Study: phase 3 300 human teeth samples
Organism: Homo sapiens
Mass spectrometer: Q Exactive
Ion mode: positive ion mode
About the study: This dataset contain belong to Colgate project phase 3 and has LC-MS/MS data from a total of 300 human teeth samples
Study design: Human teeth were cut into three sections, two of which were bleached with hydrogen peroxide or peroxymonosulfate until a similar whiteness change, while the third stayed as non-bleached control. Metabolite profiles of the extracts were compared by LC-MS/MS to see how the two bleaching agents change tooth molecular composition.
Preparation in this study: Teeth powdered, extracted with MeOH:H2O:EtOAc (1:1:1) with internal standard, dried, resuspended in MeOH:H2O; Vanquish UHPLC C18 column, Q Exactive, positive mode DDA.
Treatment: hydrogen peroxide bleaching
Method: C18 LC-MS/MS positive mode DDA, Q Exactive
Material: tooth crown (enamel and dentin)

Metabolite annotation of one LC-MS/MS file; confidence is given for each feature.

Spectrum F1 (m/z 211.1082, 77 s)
70.0656 145 C4H8N+ loss of C6H7NO3
72.0813 96 C4H10N+ loss of C6H5NO3
84.0811 62 C5H10N+ loss of C5H5NO3
86.0604 46 C4H8NO+ loss of C6H7NO2
86.0967 41 C5H12N+ loss of C5H3NO3
105.0338 263 C7H5O+ loss of C3H10N2O2
112.0397 57 C5H6NO2+ loss of C5H9NO
112.0765 46 C6H10NO+ loss of C4H5NO2
139.0873 82 C7H11N2O+ loss of C3H4O2
140.0348 39 C6H6NO3+ loss of C4H9N
149.0601 426 C9H9O2+ loss of CH6N2O
150.0918 41 C9H12NO+ loss of CH3NO2
151.0874 52 C8H11N2O+ loss of C2H4O2
151.1236 32
152.0713 43 C8H10NO2+ loss of C2H5NO
152.1071 39 C9H14NO+ loss of CHNO2
155.1184 38 C8H15N2O+ loss of C2O2
165.1026 158 C9H13N2O+ loss of CH2O2
166.0869 46 C9H12NO2+ loss of CH3NO
167.1179 38 C9H15N2O+ loss of CO2
179.0816 29 C9H11N2O2+ loss of CH4O
179.1182 41
181.1340 48
183.1138 92 C9H15N2O2+ loss of CO
193.0981 112 C10H13N2O2+ loss of H2O
193.1182 28
193.1339 131
211.1086 999 precursor
ID: C10H15N2O3+; most likely C10H14N2O3 as [M+H]+. No structure assigned.
Structure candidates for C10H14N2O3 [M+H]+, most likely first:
  Cyclic-Pro-hyp, O=C1C2CC(O)CN2C(=O)C2CCCN12: 0.04
  3-methyl-2-(1H-pyrrole-2-carbonylamino)butanoic acid, CC(C)C(NC(=O)c1ccc[nH]1)C(=O)O: 0.04
  Pelopurin A, O=C1C2CCCN2C(=O)C2(O)CCCN12: 0.03
  not listed: 0.89

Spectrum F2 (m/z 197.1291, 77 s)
70.0655 540 C4H8N+ loss of C6H9NO2
82.0651 86 C5H8N+ loss of C5H9NO2
84.0810 171 C5H10N+ loss of C5H7NO2
94.0651 141 C6H8N+ loss of C4H9NO2
98.0601 131 C5H8NO+ loss of C5H9NO
100.0757 94 C5H10NO+ loss of C5H7NO
108.0446 957 C6H6NO+ loss of C4H11NO
109.0481 115
110.0604 97 C6H8NO+ loss of C4H9NO
112.0757 90 C6H10NO+ loss of C4H7NO
124.0758 150 C7H10NO+ loss of C3H7NO
127.0869 156 C6H11N2O+ loss of C4H6O
137.0711 159 C7H9N2O+ loss of C3H8O
138.0917 487 C8H12NO+ loss of C2H5NO
141.1030 157 C7H13N2O+ loss of C3H4O
151.0864 290 C8H11N2O+ loss of C2H6O
152.0709 273 C8H10NO2+ loss of C2H7N
152.1076 187 C9H14NO+ loss of CH3NO
153.1025 98 C8H13N2O+ loss of C2H4O
155.1182 140 C8H15N2O+ loss of C2H2O
165.0660 229
166.0862 206 C9H12NO2+ loss of CH5N
169.1333 115 C9H17N2O+ loss of CO
179.0822 423
179.1183 403 C10H15N2O+ loss of H2O
180.1016 303 C10H14NO2+ loss of NH3
180.1382 89
197.1289 999 precursor
ID: Composition C10H17N2O2+; not identified further.

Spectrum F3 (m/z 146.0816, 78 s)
53.0392 71 C4H5+ loss of C2H7NO3
70.0656 999 C4H8N+ loss of C2H4O3
85.0650 247 C5H9O+ loss of CH3NO2
87.0680 52
100.1125 34
102.0916 451 C5H12NO+ loss of CO2
114.0553 483 C5H8NO2+ loss of CH4O
128.0704 32
146.0818 60 precursor
ID: Composition C6H12NO3+; not identified further.

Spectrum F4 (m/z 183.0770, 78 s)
70.0656 104 C4H8N+ loss of C4H3NO3
72.9375 58
82.0655 30
84.0810 27
90.9479 18
94.0289 999 C5H4NO+ loss of C3H7NO2
97.9690 29
101.9500 37
110.0604 17
113.9640 497
122.0600 17
123.0807 50
124.0760 58 C7H10NO+ loss of CHNO2
127.0870 28
131.9750 56
136.0761 36
137.0711 33
138.0552 73 C7H8NO2+ loss of CH3NO
138.0916 129
141.1025 44
141.9591 134
155.0821 18
155.1185 19
159.9691 52
164.0709 24
165.1026 41
166.0866 129
183.0768 17 precursor
ID: C8H11N2O3+; most likely C8H10N2O3 as [M+H]+. No structure assigned.
Structure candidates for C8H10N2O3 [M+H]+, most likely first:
  2-(1H-pyrrole-2-carbonylamino)propanoic acid, CC(NC(=O)c1ccc[nH]1)C(=O)O: 0.14
  not listed: 0.86

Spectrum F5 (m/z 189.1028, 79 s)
55.9540 19
58.0350 17
65.0014 20
76.9123 21
83.0858 28
84.0811 19
86.0603 41 C4H8NO+ loss of C7H5N
86.0967 113
93.0698 27
111.0805 114 C7H11O+ loss of C4H2N2
120.0811 999 C8H10N+ loss of C3H3NO
121.0761 42 C7H9N2+ loss of C4H4O
125.0961 95
145.1335 32
153.0907 85
161.1070 89 C10H13N2+ loss of CO
162.1020 32
189.1020 805 precursor
ID: Tentative composition C11H13N2O+.

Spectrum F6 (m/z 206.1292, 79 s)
70.0655 80 C4H8N+ loss of C7H8N2O
80.0498 45 C5H6N+ loss of C6H10N2O
84.0811 38
96.0446 28
96.0804 27
109.0764 43 C6H9N2+ loss of C5H7NO
110.0605 36
113.1077 69 C6H13N2+ loss of C5H3NO
126.0895 30
136.0764 59 C8H10NO+ loss of C3H6N2
150.0916 160 C9H12NO+ loss of C2H4N2
161.0710 43 C9H9N2O+ loss of C2H7N
161.1072 50 C10H13N2+ loss of CH3NO
162.0912 50 C10H12NO+ loss of CH4N2
174.1037 58 C10H12N3+ loss of CH4O
177.1400 31
179.1183 999 C10H15N2O+ loss of HCN
180.1217 54
187.0872 52
187.1244 36
188.1059 61
189.0662 37
189.1024 90 C11H13N2O+ loss of NH3
190.1223 35
206.1305 395 precursor
ID: Composition C11H16N3O+; not identified further.

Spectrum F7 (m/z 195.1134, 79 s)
70.0658 293 C4H8N+ loss of C6H7NO2
80.0498 98 C5H6N+ loss of C5H9NO2
82.0655 79 C5H8N+ loss of C5H7NO2
84.0809 115 C5H10N+ loss of C5H5NO2
99.0919 103 C5H11N2+ loss of C5H4O2
108.0446 252 C6H6NO+ loss of C4H9NO
109.0764 134 C6H9N2+ loss of C4H6O2
110.0601 72 C6H8NO+ loss of C4H7NO
123.0921 199 C7H11N2+ loss of C3H4O2
125.0713 75 C6H9N2O+ loss of C4H6O
125.1078 225 C7H13N2+ loss of C3H2O2
126.1158 634
136.0764 160 C8H10NO+ loss of C2H5NO
149.0713 668 C8H9N2O+ loss of C2H6O
149.1075 137 C9H13N2+ loss of CH2O2
150.0744 77
150.0920 214 C9H12NO+ loss of CH3NO
153.0658 71 C7H9N2O2+ loss of C3H6
153.1026 79 C8H13N2O+ loss of C2H2O
163.1236 248
164.0706 79 C9H10NO2+ loss of CH5N
167.1179 104 C9H15N2O+ loss of CO
177.0670 83
177.1024 253 C10H13N2O+ loss of H2O
177.1388 260
178.0867 160 C10H12NO2+ loss of NH3
178.1232 171
195.1133 999 precursor
ID: C10H15N2O2+; most likely C10H14N2O2 as [M+H]+. No structure assigned.
Structure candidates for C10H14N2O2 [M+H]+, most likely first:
  O=C1C2CCCN2C(=O)C2CCCN12: 0.14
  C=CCC1NC(=O)C2CCCN2C1=O: 0.04
  not listed: 0.82

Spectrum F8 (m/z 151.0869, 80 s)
68.0497 18 C4H6N+ loss of C4H5NO
68.9826 25
82.0141 36
82.0654 255 C5H8N+ loss of C3H3NO
99.1058 16
100.0245 45
108.0810 36 C7H10N+ loss of HNCO
109.0764 64 C6H9N2+ loss of C2H2O
110.0089 56
110.0604 104 C6H8NO+ loss of C2H3N
117.0704 21
123.0916 20 C7H11N2+ loss of CO
127.0502 18
128.0199 102
134.0608 22 C8H8NO+ loss of NH3
134.0967 140
151.0870 999 precursor
ID: Composition C8H11N2O+; not identified further.

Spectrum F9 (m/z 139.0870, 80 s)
54.0796 15
83.0608 23 C4H7N2+ loss of C3H4O
94.0654 145 C6H8N+ loss of CH3NO
96.0684 36
111.0917 39 C6H11N2+ loss of CO
139.0871 999 precursor
ID: Composition C7H11N2O+; not identified further.

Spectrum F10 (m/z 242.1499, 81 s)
69.0339 50 C4H5O+ loss of C7H15N3O2
70.0655 999 C4H8N+ loss of C7H12N2O3
72.0812 162 C4H10N+ loss of C7H10N2O3
84.0446 136 C4H6NO+ loss of C7H14N2O2
84.0809 157 C5H10N+ loss of C6H10N2O3
86.0603 76 C4H8NO+ loss of C7H12N2O2
86.0966 605 C5H12N+ loss of C6H8N2O3
98.0603 63 C5H8NO+ loss of C6H12N2O2
98.0968 67 C6H12N+ loss of C5H8N2O3
112.0760 90 C6H10NO+ loss of C5H10N2O2
116.0709 148 C5H10NO2+ loss of C6H10N2O
126.0552 56 C6H8NO2+ loss of C5H12N2O
126.0916 48 C7H12NO+ loss of C4H8N2O2
129.0663 59 C5H9N2O2+ loss of C6H11NO
129.1026 111 C6H13N2O+ loss of C5H7NO2
138.0550 53 C7H8NO2+ loss of C4H12N2O
138.0917 47 C8H12NO+ loss of C3H8N2O2
140.0710 44 C7H10NO2+ loss of C4H10N2O
141.0660 57 C6H9N2O2+ loss of C5H11NO
145.1345 162 C7H17N2O+ loss of C4H3NO2
155.1182 47 C8H15N2O+ loss of C3H5NO2
183.1497 498 C10H19N2O+ loss of CHNO2
197.1291 498 C10H17N2O2+ loss of CH3NO
197.1659 48
207.1132 53 C11H15N2O2+ loss of H2O + NH3
211.1449 110
224.1409 63
225.1235 389 C11H17N2O3+ loss of NH3
ID: Composition C11H20N3O3+; not identified further.
Structure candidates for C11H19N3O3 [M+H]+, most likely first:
  CC(C)CC1NC(=O)C(CCC(N)=O)NC1=O: 0.12
  not listed: 0.88

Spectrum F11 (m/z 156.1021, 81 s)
55.0546 33 C4H7+ loss of C4H7NO2
57.0341 50 C3H5O+ loss of C5H9NO
58.0658 37 C3H8N+ loss of C5H6O2
69.0339 55 C4H5O+ loss of C4H9NO
69.0702 48 C5H9+ loss of C3H5NO2
70.0657 73 C4H8N+ loss of C4H6O2
72.0812 49 C4H10N+ loss of C4H4O2
81.0702 42 C6H9+ loss of C2H5NO2
84.0445 79 C4H6NO+ loss of C4H8O
86.0967 343 C5H12N+ loss of C3H2O2
89.0517 36
95.0854 52 C7H11+ loss of CH3NO2
96.0807 54 C6H10N+ loss of C2H4O2
97.0648 101 C6H9O+ loss of C2H5NO
109.0652 80 C7H9O+ loss of CH5NO
110.0967 104 C7H12N+ loss of CH2O2
111.0812 88 C7H11O+ loss of CH3NO
112.0757 34 C6H10NO+ loss of C2H4O
113.1079 66
114.0552 55 C5H8NO2+ loss of C3H6
124.0761 205 C7H10NO+ loss of CH4O
125.0605 33 C7H9O2+ loss of CH5N
128.1074 122 C7H14NO+ loss of CO
128.8576 35
137.0605 66
138.0920 309 C8H12NO+ loss of H2O
139.0757 91 C8H11O2+ loss of NH3
156.1022 999 precursor
ID: Composition C8H14NO2+; not identified further.

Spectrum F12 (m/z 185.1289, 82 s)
70.0656 416 C4H8N+ loss of C5H9NO2
72.0812 407 C4H10N+ loss of C5H7NO2
73.0762 137 C3H9N2+ loss of C6H8O2
83.0492 132 C5H7O+ loss of C4H10N2O
84.0810 225 C5H10N+ loss of C4H7NO2
84.9599 302
88.0757 93 C4H10NO+ loss of C5H7NO
95.0321 97
97.0648 149 C6H9O+ loss of C3H8N2O
98.0603 167 C5H8NO+ loss of C4H9NO
109.0650 238 C7H9O+ loss of C2H8N2O
114.0550 138 C5H8NO2+ loss of C4H9N
114.0915 116 C6H12NO+ loss of C3H5NO
114.9565 155
117.9800 118
126.0917 999 C7H12NO+ loss of C2H5NO
129.1025 796 C6H13N2O+ loss of C3H4O
138.0917 191 C8H12NO+ loss of CH5NO
139.0759 119 C8H11O2+ loss of CH6N2
139.0868 143 C7H11N2O+ loss of C2H6O
140.1071 273 C8H14NO+ loss of CH3NO
154.0863 178 C8H12NO2+ loss of CH5N
157.1339 114 C8H17N2O+ loss of CO
166.0862 179
167.1180 139 C9H15N2O+ loss of H2O
168.1024 432 C9H14NO2+ loss of NH3
168.1389 204
185.1292 237 precursor
ID: Composition C9H17N2O2+; not identified further.
